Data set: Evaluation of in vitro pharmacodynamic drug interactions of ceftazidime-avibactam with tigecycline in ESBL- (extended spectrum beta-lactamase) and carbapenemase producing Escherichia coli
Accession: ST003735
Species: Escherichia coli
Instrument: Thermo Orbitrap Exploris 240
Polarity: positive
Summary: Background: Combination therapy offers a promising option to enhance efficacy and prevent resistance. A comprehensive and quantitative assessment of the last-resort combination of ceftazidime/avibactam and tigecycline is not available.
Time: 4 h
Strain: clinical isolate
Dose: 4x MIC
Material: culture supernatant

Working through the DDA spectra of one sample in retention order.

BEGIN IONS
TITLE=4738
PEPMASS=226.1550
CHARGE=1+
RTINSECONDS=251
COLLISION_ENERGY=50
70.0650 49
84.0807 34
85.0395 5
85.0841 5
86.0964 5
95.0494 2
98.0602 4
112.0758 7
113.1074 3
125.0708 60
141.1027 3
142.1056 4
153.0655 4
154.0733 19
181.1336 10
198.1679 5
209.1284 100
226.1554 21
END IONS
Ion C11H20N3O2+, likely [M+H]+ of C11H19N3O2; structure open.
Peaks:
70.0650: C4H8N+ loss of C7H12N2O2
84.0807: C5H10N+ loss of C6H10N2O2
85.0395: C3H5N2O+ loss of C8H15NO
86.0964: C5H12N+ loss of C6H8N2O2
112.0758: C6H10NO+ loss of C5H10N2O
125.0708: C6H9N2O+ loss of C5H11NO
153.0655: C7H9N2O2+ loss of C4H11N
154.0733: C7H10N2O2+•
181.1336: C10H17N2O+ loss of CH3NO
209.1284: C11H17N2O2+ loss of NH3
226.1554: C11H20N3O2+ (precursor)
Ranked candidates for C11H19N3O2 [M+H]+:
NCCCCC1NC(=O)C2CCCN2C1=O: 0.30
something else: 0.70

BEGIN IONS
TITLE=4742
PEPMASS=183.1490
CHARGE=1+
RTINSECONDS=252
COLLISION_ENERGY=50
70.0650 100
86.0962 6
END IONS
The ion is C10H19N2O+. Class: Carboxylic acids and derivatives.
Peaks:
70.0650: C4H8N+ loss of C6H11NO
86.0962: C5H12N+ loss of C5H7NO

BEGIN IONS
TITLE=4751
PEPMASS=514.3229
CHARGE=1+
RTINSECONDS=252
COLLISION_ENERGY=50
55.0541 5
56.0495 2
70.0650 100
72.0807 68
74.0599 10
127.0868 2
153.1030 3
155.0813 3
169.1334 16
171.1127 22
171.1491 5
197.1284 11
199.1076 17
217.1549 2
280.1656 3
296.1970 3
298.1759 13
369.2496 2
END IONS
Ion C24H44N5O7+, likely [M+H]+ of C24H43N5O7; structure open. Class: Polypeptides.
Peaks:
55.0541: C4H7+
70.0650: C4H8N+
72.0807: C4H10N+
74.0599: C3H8NO+
169.1334: C9H17N2O+
171.1127: C8H15N2O2+
171.1491: C9H19N2O+
197.1284: C10H17N2O2+
199.1076: C9H15N2O3+
298.1759: C14H24N3O4+
Ranked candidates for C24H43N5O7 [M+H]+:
CC(C)C(NC(=O)C(NC(=O)C(NC(=O)C1CCCN1C(=O)C(N)C(C)O)C(C)C)C(C)C)C(=O)O (in silico): 0.22
something else: 0.78

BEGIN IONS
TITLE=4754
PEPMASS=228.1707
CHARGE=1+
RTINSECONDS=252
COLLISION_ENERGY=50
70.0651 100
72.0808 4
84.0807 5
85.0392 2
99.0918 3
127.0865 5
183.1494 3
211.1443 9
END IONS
The ion is C11H22N3O2+.
Peaks:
70.0651: C4H8N+ loss of C7H14N2O2
72.0808: C4H10N+ loss of C7H12N2O2
84.0807: C5H10N+ loss of C6H12N2O2
127.0865: C6H11N2O+ loss of C5H11NO
211.1443: C11H19N2O2+ loss of NH3
Ranked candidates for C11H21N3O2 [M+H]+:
CC(C)CC1NC(=O)C(CCCN)NC1=O (in silico): 0.07
3-(4-aminobutyl)-6-propan-2-ylpiperazine-2,5-dione, CC(C)C1NC(=O)C(CCCCN)NC1=O (in silico): 0.04
something else: 0.89

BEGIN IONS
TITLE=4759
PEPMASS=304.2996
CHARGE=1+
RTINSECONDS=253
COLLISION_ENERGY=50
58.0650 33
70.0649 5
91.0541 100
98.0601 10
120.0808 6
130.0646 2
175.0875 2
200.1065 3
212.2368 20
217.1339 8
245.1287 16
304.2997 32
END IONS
The ion is C21H38N+. Class: Benzene and substituted derivatives.
Peaks:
58.0650: C3H8N+
70.0649: C4H8N+
91.0541: C7H7+
120.0808: C8H10N+ loss of C13H28
212.2368: C14H30N+ loss of C7H8
304.2997: C21H38N+ (precursor)

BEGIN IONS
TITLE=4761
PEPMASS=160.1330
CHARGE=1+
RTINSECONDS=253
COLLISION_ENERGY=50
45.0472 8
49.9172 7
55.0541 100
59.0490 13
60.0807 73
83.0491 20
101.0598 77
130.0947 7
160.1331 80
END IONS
The ion is C8H18NO2+.
Peaks:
55.0541: C4H7+ loss of C4H11NO2
59.0490: C3H7O+ loss of C5H11NO
60.0807: C3H10N+ loss of C5H8O2
83.0491: C5H7O+ loss of C3H11NO
101.0598: C5H9O2+ loss of C3H9N
160.1331: C8H18NO2+ (precursor)

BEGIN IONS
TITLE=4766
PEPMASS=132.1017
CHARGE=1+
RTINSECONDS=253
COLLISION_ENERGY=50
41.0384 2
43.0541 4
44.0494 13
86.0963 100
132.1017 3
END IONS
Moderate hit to Leucine, CC(C)CC(N)C(=O)O; C6H13NO2 as [M+H]+. The formula is firmer than the structure. Alternative with the same formula: Norleucine (CCCCC(N)C(=O)O).
Peaks:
41.0384: C3H5+ loss of C3H9NO2
43.0541: C3H7+ loss of C3H7NO2
44.0494: C2H6N+ loss of C4H8O2
86.0963: C5H12N+ loss of CH2O2
132.1017: C6H14NO2+ (precursor)

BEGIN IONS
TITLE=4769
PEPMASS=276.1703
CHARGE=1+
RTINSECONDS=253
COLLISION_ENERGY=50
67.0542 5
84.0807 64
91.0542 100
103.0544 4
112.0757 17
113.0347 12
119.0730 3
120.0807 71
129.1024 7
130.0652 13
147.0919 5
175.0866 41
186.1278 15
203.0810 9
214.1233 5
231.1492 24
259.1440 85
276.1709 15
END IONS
Ion C15H22N3O2+, likely [M+H]+ of C15H21N3O2; structure open. Class: Carboxylic acids and derivatives.
Peaks:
67.0542: C5H7+
84.0807: C5H10N+ loss of C10H12N2O2
91.0542: C7H7+ loss of C8H15N3O2
112.0757: C6H10NO+ loss of C9H12N2O
113.0347: C4H5N2O2+ loss of C11H17N
120.0807: C8H10N+ loss of C7H12N2O2
129.1024: C6H13N2O+ loss of C9H9NO
130.0652: C9H8N+ loss of C6H14N2O2
147.0919: C9H11N2+ loss of C6H11NO2
175.0866: C10H11N2O+ loss of C5H11NO
186.1278: C13H16N+ loss of C2H6N2O2
203.0810: C11H11N2O2+ loss of C4H11N
214.1233: C14H16NO+ loss of CH6N2O
231.1492: C14H19N2O+ loss of CH3NO
259.1440: C15H19N2O2+ loss of NH3
276.1709: C15H22N3O2+ (precursor)
Ranked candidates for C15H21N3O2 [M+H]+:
3-(4-aminobutyl)-6-benzylpiperazine-2,5-dione, NCCCCC1NC(=O)C(Cc2ccccc2)NC1=O: 0.17
CC(C)(N)CC1NC(=O)C(Cc2ccccc2)NC1=O (in silico): 0.05
something else: 0.78

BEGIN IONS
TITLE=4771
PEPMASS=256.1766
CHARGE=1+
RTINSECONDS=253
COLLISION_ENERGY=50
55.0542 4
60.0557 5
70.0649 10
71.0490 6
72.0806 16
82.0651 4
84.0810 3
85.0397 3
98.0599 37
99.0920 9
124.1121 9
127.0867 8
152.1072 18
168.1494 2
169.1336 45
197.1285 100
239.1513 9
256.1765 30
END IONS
Ion C11H22N5O2+, likely [M+H]+ of C11H21N5O2; structure open. Class: Carboxylic acids and derivatives.
Peaks:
70.0649: C4H8N+ loss of C7H14N4O2
71.0490: C4H7O+ loss of C7H15N5O
72.0806: C4H10N+ loss of C7H12N4O2
82.0651: C5H8N+ loss of C6H14N4O2
98.0599: C5H8NO+ loss of C6H14N4O
99.0920: C5H11N2+ loss of C6H11N3O2
124.1121: C8H14N+ loss of C3H8N4O2
127.0867: C6H11N2O+ loss of C5H11N3O
152.1072: C9H14NO+ loss of C2H8N4O
169.1336: C9H17N2O+ loss of C2H5N3O
197.1285: C10H17N2O2+ loss of CH5N3
256.1765: C11H22N5O2+ (precursor)
Ranked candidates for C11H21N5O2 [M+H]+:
CC(C)C1NC(=O)C(CCCNC(=N)N)NC1=O (in silico): 0.20
something else: 0.80

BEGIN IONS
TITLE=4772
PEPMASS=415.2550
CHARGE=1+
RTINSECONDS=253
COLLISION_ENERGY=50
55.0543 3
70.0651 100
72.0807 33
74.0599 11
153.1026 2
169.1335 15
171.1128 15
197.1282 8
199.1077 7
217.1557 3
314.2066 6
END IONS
Ion C19H35N4O6+, likely [M+H]+ of C19H34N4O6; structure open.
Peaks:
70.0651: C4H8N+
72.0807: C4H10N+
74.0599: C3H8NO+
169.1335: C9H17N2O+
171.1128: C8H15N2O2+
197.1282: C10H17N2O2+
199.1077: C9H15N2O3+
314.2066: C15H28N3O4+ loss of C4H7NO2
Ranked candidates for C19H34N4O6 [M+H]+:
CC(C)C(NC(=O)C(NC(=O)C1CCCN1C(=O)C(N)C(C)O)C(C)C)C(=O)O (in silico): 0.21
something else: 0.79

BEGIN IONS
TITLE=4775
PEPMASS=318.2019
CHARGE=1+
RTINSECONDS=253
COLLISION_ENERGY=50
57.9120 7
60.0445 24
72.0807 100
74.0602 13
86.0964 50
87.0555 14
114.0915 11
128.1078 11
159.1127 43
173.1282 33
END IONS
Ion C14H28N3O5+, likely [M+H]+ of C14H27N3O5; structure open.
Peaks:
60.0445: C2H6NO+
72.0807: C4H10N+
74.0602: C3H8NO+
86.0964: C5H12N+
87.0555: C3H7N2O+
114.0915: C6H12NO+
128.1078: C7H14NO+ loss of C7H14N2O4
159.1127: C7H15N2O2+ loss of C7H13NO3
173.1282: C8H17N2O2+ loss of C6H11NO3
Ranked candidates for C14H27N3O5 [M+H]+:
Ser-Val-Leu, CC(C)CC(NC(=O)C(NC(=O)C(N)CO)C(C)C)C(=O)O: 0.12
Ser-Leu-Val, CC(C)CC(NC(=O)C(N)CO)C(=O)NC(C(=O)O)C(C)C: 0.06
Ser-Val-Ile, CCC(C)C(NC(=O)C(NC(=O)C(N)CO)C(C)C)C(=O)O: 0.04
something else: 0.78

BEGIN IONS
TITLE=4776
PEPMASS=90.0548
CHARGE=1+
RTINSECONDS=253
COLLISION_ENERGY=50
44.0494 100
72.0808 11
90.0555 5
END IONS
The ion is C3H8NO2+. Class: Carboxylic acids and derivatives. May be an in-source fragment.
Peaks:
44.0494: C2H6N+ loss of CH2O2
90.0555: C3H8NO2+ (precursor)

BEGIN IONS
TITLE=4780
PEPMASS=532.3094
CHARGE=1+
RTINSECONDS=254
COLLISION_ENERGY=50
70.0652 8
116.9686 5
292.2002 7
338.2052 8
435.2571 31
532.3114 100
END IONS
Ion C25H43N5NaO6+, likely [M+Na]+ of C25H43N5O6; structure open. Class: Polypeptides.
Peaks:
70.0652: C4H8N+
292.2002: C14H27N3NaO2+
338.2052: C15H29N3NaO4+ loss of C10H14N2O2
435.2571: C20H36N4NaO5+ loss of C5H7NO
532.3114: C25H43N5NaO6+ (precursor)
Ranked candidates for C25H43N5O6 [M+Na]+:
CC(C)CC(N)C(=O)NC(C)C(=O)NC(CC(C)C)C(=O)N1CCCC1C(=O)N1CCCC1C(=O)O: 0.06
CC(C)C(N)C(=O)NC(C(=O)NC(C(=O)N1CCCC1C(=O)N1CCCC1C(=O)O)C(C)C)C(C)C: 0.05
CCC(C)C(NC(=O)C(C)N)C(=O)NC(CC(C)C)C(=O)N1CCCC1C(=O)N1CCCC1C(=O)O: 0.05
something else: 0.84

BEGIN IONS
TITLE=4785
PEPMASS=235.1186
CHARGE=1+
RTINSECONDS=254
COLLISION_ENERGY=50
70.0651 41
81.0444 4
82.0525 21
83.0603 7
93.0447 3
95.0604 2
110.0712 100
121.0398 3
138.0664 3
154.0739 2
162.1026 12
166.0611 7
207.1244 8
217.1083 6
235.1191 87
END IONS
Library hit: Cyclo(his-pro); C11H14N4O2; [M+H]+; O=C1NC(Cc2cnc[nH]2)C(=O)N2CCCC12. Stereochemistry is not determined. Compound class: Carboxylic acids and derivatives.
Peaks:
70.0651: C4H8N+ loss of C7H7N3O2
81.0444: C4H5N2+ loss of C7H10N2O2
83.0603: C4H7N2+ loss of C7H8N2O2
93.0447: C5H5N2+ loss of C6H10N2O2
95.0604: C5H7N2+ loss of C6H8N2O2
110.0712: C5H8N3+ loss of C6H7NO2
121.0398: C6H5N2O+ loss of C5H10N2O
138.0664: C6H8N3O+ loss of C5H7NO
162.1026: C9H12N3+ loss of C2H3NO2
166.0611: C7H8N3O2+ loss of C4H7N
207.1244: C10H15N4O+ loss of CO
217.1083: C11H13N4O+ loss of H2O
235.1191: C11H15N4O2+ (precursor)

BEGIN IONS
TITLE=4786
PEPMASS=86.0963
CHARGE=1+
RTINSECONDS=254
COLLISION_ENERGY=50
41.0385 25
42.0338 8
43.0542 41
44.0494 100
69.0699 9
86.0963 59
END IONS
The ion is C5H12N+. May be an in-source fragment.
Peaks:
41.0385: C3H5+ loss of C2H7N
42.0338: C2H4N+ loss of C3H8
43.0542: C3H7+ loss of C2H5N
44.0494: C2H6N+ loss of C3H6
69.0699: C5H9+ loss of NH3
86.0963: C5H12N+ (precursor)

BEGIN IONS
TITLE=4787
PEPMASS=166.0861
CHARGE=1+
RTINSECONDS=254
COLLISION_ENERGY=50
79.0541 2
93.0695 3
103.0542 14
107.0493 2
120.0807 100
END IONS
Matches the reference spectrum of Phenylalanine. Formula C9H11NO2, ion [M+H]+, structure NC(Cc1ccccc1)C(=O)O. Belongs to Organic acids and derivatives / Carboxylic acids and derivatives.
Peaks:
79.0541: C6H7+ loss of C3H5NO2
93.0695: C7H9+ loss of C2H3NO2
103.0542: C8H7+ loss of CH5NO2
107.0493: C7H7O+ loss of C2H5NO
120.0807: C8H10N+ loss of CH2O2

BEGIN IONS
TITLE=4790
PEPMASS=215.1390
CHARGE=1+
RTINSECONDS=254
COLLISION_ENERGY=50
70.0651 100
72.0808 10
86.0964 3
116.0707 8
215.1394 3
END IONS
Putatively H-Pro-Val-OH (C10H18N2O3, [M+H]+): CC(C)C(NC(=O)C1CCCN1)C(=O)O.
Peaks:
70.0651: C4H8N+ pyrrolinium (proline/pyrrolidine immonium)
72.0808: C4H10N+ valine immonium
86.0964: C5H12N+ loss of C5H7NO3
116.0707: C5H10NO2+ (piece *NC(C(=O)O)C(C)C)
215.1394: C10H19N2O3+ (precursor)

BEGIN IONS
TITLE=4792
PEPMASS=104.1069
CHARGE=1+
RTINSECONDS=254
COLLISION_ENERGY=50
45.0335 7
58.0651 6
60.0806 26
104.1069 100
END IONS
Choline, C[N+](C)(C)CCO; C5H14NO, [M]+. No standard was run. Class: Organonitrogen compounds.
Peaks:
45.0335: C2H5O+ loss of C3H9N
58.0651: C3H8N+ dimethyliminium
60.0806: C3H10N+ protonated trimethylamine
104.1069: C5H14NO+ (precursor)
Ranked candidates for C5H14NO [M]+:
Choline, C[N+](C)(C)CCO: 0.95
something else: 0.05

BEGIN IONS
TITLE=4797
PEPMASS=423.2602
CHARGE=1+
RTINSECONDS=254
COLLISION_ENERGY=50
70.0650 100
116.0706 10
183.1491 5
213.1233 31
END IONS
Ion C21H35N4O5+, likely [M+H]+ of C21H34N4O5; structure open. Class: Polypeptides.
Peaks:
70.0650: C4H8N+
116.0706: C5H10NO2+
183.1491: C10H19N2O+
213.1233: C10H17N2O3+
Ranked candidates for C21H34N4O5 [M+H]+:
CC(C)CC(NC(=O)C1CCCN1)C(=O)N1CCCC1C(=O)N1CCCC1C(=O)O (in silico): 0.07
CCC(C)C(NC(=O)C1CCCN1)C(=O)N1CCCC1C(=O)N1CCCC1C(=O)O (in silico): 0.06
something else: 0.87

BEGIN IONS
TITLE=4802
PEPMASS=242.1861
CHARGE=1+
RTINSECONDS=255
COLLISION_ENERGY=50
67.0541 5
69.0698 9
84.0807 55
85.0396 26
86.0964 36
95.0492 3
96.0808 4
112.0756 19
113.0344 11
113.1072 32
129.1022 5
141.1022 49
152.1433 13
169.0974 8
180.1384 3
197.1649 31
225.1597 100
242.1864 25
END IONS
The ion is C12H24N3O2+.
Peaks:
67.0541: C5H7+ loss of C7H17N3O2
69.0698: C5H9+ loss of C7H15N3O2
84.0807: C5H10N+ loss of C7H14N2O2
85.0396: C3H5N2O+ loss of C9H19NO
86.0964: C5H12N+ loss of C7H12N2O2
96.0808: C6H10N+ loss of C6H14N2O2
112.0756: C6H10NO+ loss of C6H14N2O
113.0344: C4H5N2O2+ loss of C8H19N
113.1072: C6H13N2+ loss of C6H11NO2
129.1022: C6H13N2O+ loss of C6H11NO
141.1022: C7H13N2O+ loss of C5H11NO
152.1433: C10H18N+ loss of C2H6N2O2
169.0974: C8H13N2O2+ loss of C4H11N
197.1649: C11H21N2O+ loss of CH3NO
225.1597: C12H21N2O2+ loss of NH3
242.1864: C12H24N3O2+ (precursor)
